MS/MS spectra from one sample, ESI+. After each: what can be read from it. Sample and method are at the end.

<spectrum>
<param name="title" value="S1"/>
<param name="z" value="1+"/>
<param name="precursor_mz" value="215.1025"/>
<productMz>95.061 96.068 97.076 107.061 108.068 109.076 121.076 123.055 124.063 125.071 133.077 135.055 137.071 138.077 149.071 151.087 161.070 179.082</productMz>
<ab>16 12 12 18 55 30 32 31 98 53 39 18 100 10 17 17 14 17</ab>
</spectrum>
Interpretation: C9H15N2O4+; most likely C9H14N2O4 as [M+H]+. No structure assigned. Class: Diazines. (p = 1.00). It comes off at 0.4 min.
Peak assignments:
- 179.082 C9H11N2O2+ loss of 2 H2O
- 151.087 C8H11N2O+ loss of CH2O2 + H2O
- 149.071 C8H9N2O+ loss of CH6O3
- 138.077 C4H12NO4+ loss of C5H3N
- 137.071 C7H9N2O+ loss of C2H6O3
- 135.055 C7H7N2O+ loss of C2H8O3
- 133.077 C8H9N2+ loss of CH6O4
- 125.071 C6H9N2O+ loss of C3H6O3
- 124.063 C6H8N2O+•
- 123.055 C6H7N2O+ loss of C3H8O3
- 121.076 C7H9N2+ loss of C2H6O4
- 109.076 C6H9N2+
- 108.068 C6H8N2+•
- 107.061 C6H7N2+
- 97.076 C5H9N2+
- 95.061 C5H7N2+
Ranked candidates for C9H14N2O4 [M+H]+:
- 1-(6-methylpyrazin-2-yl)butane-1,2,3,4-tetrol, Cc1cncc(C(O)C(O)C(O)CO)n1 (0.21)
- 1-(5-methylpyrazin-2-yl)butane-1,2,3,4-tetrol, Cc1cnc(C(O)C(O)C(O)CO)cn1 (0.11)
- none of these (0.68)

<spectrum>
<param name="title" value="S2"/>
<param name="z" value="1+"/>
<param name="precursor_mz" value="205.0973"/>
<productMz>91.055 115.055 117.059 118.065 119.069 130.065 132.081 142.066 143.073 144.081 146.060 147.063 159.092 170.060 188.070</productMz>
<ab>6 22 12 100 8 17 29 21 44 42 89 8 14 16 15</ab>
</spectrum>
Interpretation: [M+H]+, C11H12N2O2, NC(Cc1c[nH]c2ccccc12)C(=O)O, Tryptophan [level 2]. Compound class: Indoles and derivatives. It comes off at 1.0 min.
Peak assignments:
- 188.070 C11H10NO2+ loss of NH3
- 170.060 C11H8NO+ loss of H2O + NH3
- 159.092 C10H11N2+ tryptophan immonium
- 146.060 C9H8NO+ loss of C2H5NO
- 144.081 C10H10N+ loss of CH3NO2
- 143.073 C10H9N+•
- 142.066 C10H8N+ loss of CH5NO2
- 132.081 C9H10N+ (piece *Cc1c[nH]c2ccccc12)
- 130.065 C9H8N+ indolylmethyl (quinolinium)
- 118.065 C8H8N+ (piece *c1c[nH]c2ccccc12)
- 115.055 C9H7+ loss of C2H6N2O2
- 91.055 C7H7+

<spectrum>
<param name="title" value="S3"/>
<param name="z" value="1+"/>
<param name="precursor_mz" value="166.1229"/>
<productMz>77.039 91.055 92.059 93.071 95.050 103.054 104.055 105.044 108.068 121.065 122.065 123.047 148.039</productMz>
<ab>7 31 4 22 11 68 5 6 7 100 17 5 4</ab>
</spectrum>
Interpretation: Composition C10H16NO+; not identified further. (p = 1.00). It comes off at 0.4 min.
Peak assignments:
- 121.065 C8H9O+ loss of C2H7N
- 103.054 C8H7+ loss of C2H9NO
- 95.050 C6H7O+ loss of C4H9N
- 93.071 C7H9+ loss of C3H7NO
- 91.055 C7H7+ loss of C3H9NO
- 77.039 C6H5+ loss of C4H11NO

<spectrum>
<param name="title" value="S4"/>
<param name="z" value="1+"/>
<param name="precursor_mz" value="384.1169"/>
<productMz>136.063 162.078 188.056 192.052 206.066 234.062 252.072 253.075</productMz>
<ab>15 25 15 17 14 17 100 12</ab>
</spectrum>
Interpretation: [M+H]+ of C14H17N5O8: S-N6-succinyladenosine, O=C(O)CC(Nc1ncnc2c1ncn2C1OC(CO)C(O)C1O)C(=O)O. Class: Purine nucleosides. (p = 0.94). It comes off at 0.8 min.
Peak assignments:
- 206.066 C7H12NO6+
- 192.052 C7H6N5O2+
- 162.078 C7H8N5+
- 136.063 C5H6N5+ protonated adenine
Ranked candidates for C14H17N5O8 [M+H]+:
- S-N6-succinyladenosine, O=C(O)CC(Nc1ncnc2c1ncn2C1OC(CO)C(O)C1O)C(=O)O (0.94)
- none of these (0.06)

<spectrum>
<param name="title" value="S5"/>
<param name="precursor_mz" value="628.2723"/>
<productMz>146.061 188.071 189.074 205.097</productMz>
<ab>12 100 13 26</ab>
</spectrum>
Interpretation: No confident match or formula. It comes off at 1.0 min.

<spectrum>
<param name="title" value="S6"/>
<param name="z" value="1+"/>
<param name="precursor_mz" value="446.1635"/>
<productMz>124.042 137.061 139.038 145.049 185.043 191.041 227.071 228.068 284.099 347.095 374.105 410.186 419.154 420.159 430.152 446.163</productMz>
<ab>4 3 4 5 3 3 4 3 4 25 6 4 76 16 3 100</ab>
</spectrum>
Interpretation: C17H29NNaO11+; most likely C17H29NO11 as [M+Na]+. No structure assigned. Class: Organooxygen compounds. (p = 0.94). It comes off at 1.0 min.
Peak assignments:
- 446.163 precursor
- 419.154 C16H28NaO11+ loss of HCN
- 227.071 C14H11O3+
- 185.043 C6H10NaO5+
- 145.049 C6H9O4+
- 139.038 C5H8NaO3+
- 137.061 C8H9O2+
Ranked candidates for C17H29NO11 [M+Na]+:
- Neolinustatin, CCC(C)(C#N)OC1OC(COC2OC(CO)C(O)C(O)C2O)C(O)C(O)C1O (0.36)
- CCC(C)(C#N)OC1OC(C(O)C2OC(CO)C(O)C(O)C2O)C(O)C(O)C1O (0.07)
- none of these (0.57)

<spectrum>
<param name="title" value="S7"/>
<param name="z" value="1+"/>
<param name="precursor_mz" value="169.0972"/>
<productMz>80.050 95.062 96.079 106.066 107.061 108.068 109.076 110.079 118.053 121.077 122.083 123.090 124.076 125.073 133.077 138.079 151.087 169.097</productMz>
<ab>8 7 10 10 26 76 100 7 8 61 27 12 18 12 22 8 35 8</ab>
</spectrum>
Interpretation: C8H13N2O2+; most likely C8H12N2O2 as [M+H]+. No structure assigned. Class: Diazines. (p = 0.91). It comes off at 0.7 min.
Peak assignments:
- 169.097 precursor
- 151.087 C8H11N2O+ loss of H2O
- 133.077 C8H9N2+ loss of 2 H2O
- 124.076 C7H10NO+ loss of CH3NO
- 121.077 C7H9N2+ loss of CH4O2
- 109.076 C6H9N2+ loss of C2H4O2
- 108.068 C6H8N2+•
- 107.061 C6H7N2+ loss of C2H6O2
- 106.066 C7H8N+ loss of CH5NO2
- 95.062 C5H7N2+ loss of C3H6O2
- 80.050 C5H6N+ loss of C3H7NO2
Ranked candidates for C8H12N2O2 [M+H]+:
- 2-[5-(2-hydroxyethyl)pyrazin-2-yl]ethanol, OCCc1cnc(CCO)cn1 (0.23)
- 2-[6-(2-hydroxyethyl)pyrazin-2-yl]ethanol, OCCc1cncc(CCO)n1 (0.15)
- 2-[3-(2-hydroxyethyl)pyrazin-2-yl]ethanol, OCCc1nccnc1CCO (0.04)
- none of these (0.58)

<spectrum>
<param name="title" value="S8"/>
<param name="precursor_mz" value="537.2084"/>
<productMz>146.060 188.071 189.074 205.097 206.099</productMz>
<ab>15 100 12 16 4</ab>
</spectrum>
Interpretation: No confident match or formula. It comes off at 1.1 min.

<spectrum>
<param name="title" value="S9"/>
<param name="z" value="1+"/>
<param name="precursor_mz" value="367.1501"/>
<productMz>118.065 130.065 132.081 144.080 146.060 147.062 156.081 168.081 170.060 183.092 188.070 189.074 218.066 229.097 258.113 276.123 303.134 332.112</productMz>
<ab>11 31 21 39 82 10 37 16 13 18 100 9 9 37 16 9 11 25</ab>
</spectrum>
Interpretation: [M+H]+ of 1-beta-D-Glucopyranosyl-L-tryptophan (C17H22N2O7); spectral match. c1c(CC(N)C(=O)O)c2ccccc2n1C1OC(CO)C(O)C(O)C1O. Class: Nucleosides, nucleotides, and analogues / Nucleoside and nucleotide analogues. It comes off at 1.0 min.
Peak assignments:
- 303.134 C16H19N2O4+ loss of CH2O2 + H2O
- 258.113 C15H16NO3+
- 229.097 C13H13N2O2+
- 218.066 C8H12NO6+
- 188.070 C11H10NO2+
- 183.092 C12H11N2+
- 170.060 C11H8NO+
- 168.081 C12H10N+
- 156.081 C11H10N+
- 146.060 C9H8NO+
- 144.080 C10H10N+
- 132.081 C9H10N+
- 130.065 C9H8N+ indolylmethyl (quinolinium)
- 118.065 C8H8N+

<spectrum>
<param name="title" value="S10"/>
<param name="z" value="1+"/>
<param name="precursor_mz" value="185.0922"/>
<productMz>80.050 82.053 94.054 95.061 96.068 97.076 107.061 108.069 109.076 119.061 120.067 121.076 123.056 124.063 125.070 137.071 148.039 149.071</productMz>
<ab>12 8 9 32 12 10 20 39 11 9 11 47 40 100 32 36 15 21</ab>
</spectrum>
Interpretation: C8H13N2O3+; most likely C8H12N2O3 as [M+H]+. No structure assigned. Class: Diazines. (p = 0.95). It comes off at 0.4 min.
Peak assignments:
- 149.071 C8H9N2O+ loss of 2 H2O
- 137.071 C7H9N2O+ loss of CH4O2
- 125.070 C6H9N2O+ loss of C2H4O2
- 124.063 C6H8N2O+•
- 123.056 C6H7N2O+ loss of C2H6O2
- 121.076 C7H9N2+ loss of CH2O2 + H2O
- 119.061 C7H7N2+ loss of CH6O3
- 109.076 C6H9N2+ loss of C2H4O3
- 108.069 C6H8N2+•
- 107.061 C6H7N2+ loss of C2H6O3
- 97.076 C5H9N2+ loss of C3H4O3
- 95.061 C5H7N2+ loss of C3H6O3
- 80.050 C5H6N+
Ranked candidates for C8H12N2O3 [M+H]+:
- Cc1nccnc1C(O)C(O)CO (in silico) (0.17)
- 3-[3-(hydroxymethyl)pyrazin-2-yl]propane-1,2-diol, OCc1nccnc1CC(O)CO (0.04)
- none of these (0.79)

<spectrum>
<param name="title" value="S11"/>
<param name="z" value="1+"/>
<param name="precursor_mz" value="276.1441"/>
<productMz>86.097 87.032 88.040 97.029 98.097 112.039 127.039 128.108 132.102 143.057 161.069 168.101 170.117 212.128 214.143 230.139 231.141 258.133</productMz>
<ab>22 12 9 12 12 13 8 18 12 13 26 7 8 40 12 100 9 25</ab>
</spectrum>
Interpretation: Composition C12H22NO6+; not identified further. Class: Carboxylic acids and derivatives. (p = 1.00). It comes off at 0.4 min.
Peak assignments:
- 230.139 C11H20NO4+ loss of CH2O2
- 212.128 C11H18NO3+ loss of CH2O2 + H2O
- 170.117 C9H16NO2+
- 168.101 C9H14NO2+
- 132.102 C6H14NO2+
- 128.108 C7H14NO+
- 127.039 C6H7O3+
- 98.097 C6H12N+
- 97.029 C5H5O2+
- 88.040 C3H6NO2+
- 86.097 C5H12N+
Ranked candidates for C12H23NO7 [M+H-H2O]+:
- CC(C)CC(NCC(=O)C(O)C(O)C(O)CO)C(=O)O (0.18)
- CC(C)CC(NC(C=O)C(O)C(O)C(O)CO)C(=O)O (0.16)
- none of these (0.66)

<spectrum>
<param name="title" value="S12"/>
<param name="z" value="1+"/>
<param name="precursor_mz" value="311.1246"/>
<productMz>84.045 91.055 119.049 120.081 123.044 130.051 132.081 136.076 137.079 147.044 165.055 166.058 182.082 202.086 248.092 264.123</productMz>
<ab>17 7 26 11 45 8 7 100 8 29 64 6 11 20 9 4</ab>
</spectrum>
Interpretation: Glutamyltyrosine, C14H18N2O6, [M+H]+, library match (level 2). SMILES NC(CCC(O)=NC(Cc1ccc(O)cc1)C(=O)O)C(=O)O. Belongs to Organic acids and derivatives > Carboxylic acids and derivatives. It comes off at 0.6 min.
Peak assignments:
- 248.092 C13H14NO4+ loss of CH5NO2
- 202.086 C12H12NO2+
- 182.082 C9H12NO3+
- 165.055 C9H9O3+ (piece *C(Cc1ccc(O)cc1)C(=O)O)
- 147.044 C9H7O2+
- 136.076 C8H10NO+ tyrosine immonium
- 130.051 C5H8NO3+
- 123.044 C7H7O2+
- 119.049 C8H7O+
- 91.055 C7H7+ benzyl/tropylium
- 84.045 C4H6NO+

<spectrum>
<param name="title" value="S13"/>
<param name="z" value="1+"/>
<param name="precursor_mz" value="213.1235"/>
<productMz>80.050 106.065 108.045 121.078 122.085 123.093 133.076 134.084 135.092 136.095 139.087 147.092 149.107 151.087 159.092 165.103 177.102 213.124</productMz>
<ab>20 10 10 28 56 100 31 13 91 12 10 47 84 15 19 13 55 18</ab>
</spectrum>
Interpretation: C10H17N2O3+; most likely C10H16N2O3 as [M+H]+. No structure assigned. Class: Diazines. (p = 0.97). It comes off at 0.9 min.
Peak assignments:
- 213.124 precursor
- 177.102 C10H13N2O+ loss of 2 H2O
- 165.103 C9H13N2O+ loss of CH4O2
- 159.092 C10H11N2+ loss of 3 H2O
- 151.087 C8H11N2O+ loss of C2H6O2
- 149.107 C9H13N2+ loss of CH2O2 + H2O
- 147.092 C9H11N2+ loss of CH6O3
- 139.087 C7H11N2O+ loss of C3H6O2
- 135.092 C8H11N2+ loss of C2H6O3
- 134.084 C8H10N2+•
- 133.076 C8H9N2+ loss of C2H8O3
- 123.093 C7H11N2+ loss of C3H6O3
- 122.085 C7H10N2+•
- 108.045 C6H6NO+
- 106.065 C7H8N+
- 80.050 C5H6N+
Ranked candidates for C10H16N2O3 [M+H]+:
- 4-(5,6-dimethylpyrazin-2-yl)butane-1,2,3-triol, Cc1ncc(CC(O)C(O)CO)nc1C (0.13)
- Cc1cnc(C)c(CC(O)C(O)CO)n1 (in silico) (0.06)
- Cc1cnc(CC(O)C(O)CO)c(C)n1 (in silico) (0.03)
- none of these (0.78)

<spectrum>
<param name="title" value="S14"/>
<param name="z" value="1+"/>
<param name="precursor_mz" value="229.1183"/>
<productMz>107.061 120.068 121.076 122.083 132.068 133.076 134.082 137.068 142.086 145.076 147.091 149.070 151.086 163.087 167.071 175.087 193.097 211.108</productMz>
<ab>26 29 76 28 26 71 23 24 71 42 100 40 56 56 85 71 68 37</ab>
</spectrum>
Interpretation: C10H17N2O4+; most likely C10H16N2O4 as [M+H]+. No structure assigned. Class: Diazines. (p = 0.96). It comes off at 0.5 min.
Peak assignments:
- 211.108 C10H15N2O3+ loss of H2O
- 193.097 C10H13N2O2+ loss of 2 H2O
- 175.087 C10H11N2O+ loss of 3 H2O
- 167.071 C9H11O3+ loss of CH6N2O
- 163.087 C9H11N2O+ loss of CH6O3
- 147.091 C9H11N2+ loss of CH6O4
- 145.076 C9H9N2+ loss of CH8O4
- 142.086 C7H12NO2+ loss of C3H5NO2
- 133.076 C8H9N2+ loss of C2H8O4
- 132.068 C8H8N2+•
- 121.076 C7H9N2+
- 120.068 C7H8N2+•
- 107.061 C6H7N2+

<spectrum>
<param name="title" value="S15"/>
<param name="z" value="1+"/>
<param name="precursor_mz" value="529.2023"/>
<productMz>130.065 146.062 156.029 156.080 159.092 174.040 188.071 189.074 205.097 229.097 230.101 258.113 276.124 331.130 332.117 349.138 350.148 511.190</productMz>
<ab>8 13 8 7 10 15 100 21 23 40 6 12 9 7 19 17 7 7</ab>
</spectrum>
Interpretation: C23H33N2O12+; most likely C23H32N2O12 as [M+H]+. No structure assigned. (p = 0.95). It comes off at 1.1 min.
Peak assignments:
- 349.138 C14H23NO9+•
- 332.117 C20H16N2O3+•
- 331.130 C17H19N2O5+
- 276.124 C15H18NO4+
- 258.113 C15H16NO3+
- 229.097 C13H13N2O2+
- 205.097 C11H13N2O2+
- 188.071 C11H10NO2+
- 174.040 C6H8NO5+
- 159.092 C10H11N2+
- 156.029 C6H6NO4+
- 130.065 C9H8N+

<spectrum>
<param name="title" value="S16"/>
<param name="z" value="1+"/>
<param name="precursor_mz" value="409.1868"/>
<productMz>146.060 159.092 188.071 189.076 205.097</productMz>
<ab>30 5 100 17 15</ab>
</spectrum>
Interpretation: Composition C22H25N4O4+; not identified further. Class: Indoles and derivatives. (p = 0.99). It comes off at 1.1 min.
Peak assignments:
- 205.097 C11H13N2O2+
- 188.071 C11H10NO2+
- 159.092 C10H11N2+
- 146.060 C9H8NO+
Ranked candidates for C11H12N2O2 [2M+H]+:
- Tryptophan, NC(Cc1c[nH]c2ccccc12)C(=O)O (0.30)
- none of these (0.70)

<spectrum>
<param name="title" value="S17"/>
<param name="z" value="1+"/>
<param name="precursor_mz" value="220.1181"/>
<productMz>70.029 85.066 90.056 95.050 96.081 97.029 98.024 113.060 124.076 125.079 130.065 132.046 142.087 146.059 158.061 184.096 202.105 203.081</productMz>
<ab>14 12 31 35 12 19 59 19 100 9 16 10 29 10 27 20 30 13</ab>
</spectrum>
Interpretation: [M+H]+ of C9H17NO5: pantothenic acid, CC(C)(CO)C(O)C(=O)NCCC(=O)O. Class: Organooxygen compounds. (p = 0.90). It comes off at 0.6 min.
Peak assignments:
- 142.087 C7H12NO2+ loss of C2H6O3
- 130.065 C9H8N+ loss of H10O5
- 124.076 C7H10NO+ loss of C2H8O4
- 113.060 C6H9O2+
- 98.024 C4H4NO2+
- 97.029 C5H5O2+
- 96.081 C6H10N+
- 95.050 C6H7O+
- 90.056 C3H8NO2+
- 85.066 C5H9O+
- 70.029 C3H4NO+
Ranked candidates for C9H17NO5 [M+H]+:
- pantothenic acid, CC(C)(CO)C(O)C(=O)NCCC(=O)O (0.90)
- none of these (0.10)

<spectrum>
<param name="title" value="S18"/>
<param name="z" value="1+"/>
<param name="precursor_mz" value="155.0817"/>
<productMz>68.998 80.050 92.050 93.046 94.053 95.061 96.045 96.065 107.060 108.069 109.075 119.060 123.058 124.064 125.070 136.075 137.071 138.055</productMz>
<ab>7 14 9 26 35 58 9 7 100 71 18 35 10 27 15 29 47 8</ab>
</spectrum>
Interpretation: C7H11N2O2+; most likely C7H10N2O2 as [M+H]+. No structure assigned. (p = 0.96). It comes off at 0.4 min.
Peak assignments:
- 138.055 C7H8NO2+ loss of NH3
- 137.071 C7H9N2O+ loss of H2O
- 124.064 C6H8N2O+•
- 119.060 C7H7N2+ loss of 2 H2O
- 108.069 C6H8N2+•
- 107.060 C6H7N2+ loss of CH4O2
- 96.045 C5H6NO+ loss of C2H5NO
- 95.061 C5H7N2+ loss of C2H4O2
- 94.053 C5H6N2+•
- 93.046 C5H5N2+ loss of C2H6O2
- 92.050 C6H6N+ loss of CH5NO2
- 80.050 C5H6N+ loss of C2H5NO2
- 68.998 C3HO2+ loss of C4H10N2

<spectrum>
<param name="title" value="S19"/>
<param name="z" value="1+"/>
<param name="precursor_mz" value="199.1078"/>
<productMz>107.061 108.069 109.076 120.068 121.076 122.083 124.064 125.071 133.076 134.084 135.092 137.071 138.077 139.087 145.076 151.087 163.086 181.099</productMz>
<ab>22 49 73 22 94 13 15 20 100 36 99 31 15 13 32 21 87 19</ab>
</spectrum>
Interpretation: C9H15N2O3+; most likely C9H14N2O3 as [M+H]+. No structure assigned. (p = 0.99). It comes off at 0.5 min.
Peak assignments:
- 181.099 C9H13N2O2+ loss of H2O
- 163.086 C9H11N2O+ loss of 2 H2O
- 151.087 C8H11N2O+ loss of CH4O2
- 145.076 C9H9N2+ loss of 3 H2O
- 139.087 C7H11N2O+ loss of C2H4O2
- 137.071 C7H9N2O+ loss of C2H6O2
- 135.092 C8H11N2+ loss of CH2O2 + H2O
- 134.084 C8H10N2+•
- 133.076 C8H9N2+ loss of CH6O3
- 125.071 C6H9N2O+ loss of C3H6O2
- 124.064 C6H8N2O+•
- 122.083 C7H10N2+•
- 121.076 C7H9N2+ loss of C2H6O3
- 120.068 C7H8N2+•
- 109.076 C6H9N2+ loss of C3H6O3
- 108.069 C6H8N2+•
- 107.061 C6H7N2+ loss of C3H8O3
Ranked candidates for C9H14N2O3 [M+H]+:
- 2-Methyl-3-(2',3',4'-trihydroxybutyl)pyrazine, Cc1nccnc1CC(O)C(O)CO (0.36)
- 4-(6-methylpyrazin-2-yl)butane-1,2,3-triol, Cc1cncc(CC(O)C(O)CO)n1 (0.17)
- none of these (0.47)

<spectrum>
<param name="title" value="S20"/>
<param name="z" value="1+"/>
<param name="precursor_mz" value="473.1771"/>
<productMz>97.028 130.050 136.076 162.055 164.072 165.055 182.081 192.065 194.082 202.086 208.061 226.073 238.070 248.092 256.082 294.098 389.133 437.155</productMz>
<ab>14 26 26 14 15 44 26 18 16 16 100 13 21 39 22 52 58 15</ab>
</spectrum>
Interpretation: C20H29N2O11+; most likely C20H28N2O11 as [M+H]+. No structure assigned. (p = 0.98). It comes off at 0.6 min.
Peak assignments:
- 389.133 C16H23NO10+•
- 294.098 C14H16NO6+
- 256.082 C11H14NO6+
- 248.092 C13H14NO4+
- 208.061 C10H10NO4+
- 202.086 C12H12NO2+
- 194.082 C10H12NO3+
- 182.081 C9H12NO3+
- 165.055 C9H9O3+
- 164.072 C9H10NO2+
- 162.055 C9H8NO2+
- 136.076 C8H10NO+
- 130.050 C5H8NO3+
- 97.028 C5H5O2+
Ranked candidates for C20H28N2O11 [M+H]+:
- O=C(CCC(NCC(=O)C(O)C(O)C(O)CO)C(=O)O)NC(Cc1ccc(O)cc1)C(=O)O (in silico) (0.12)
- none of these (0.88)

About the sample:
Source given for the study: Rhinoceros
Mass spectrometer: maXis
Preparation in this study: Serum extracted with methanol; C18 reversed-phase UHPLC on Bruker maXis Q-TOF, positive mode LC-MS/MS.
Title: SD Zoo - Rhino serum - 2020
Accession: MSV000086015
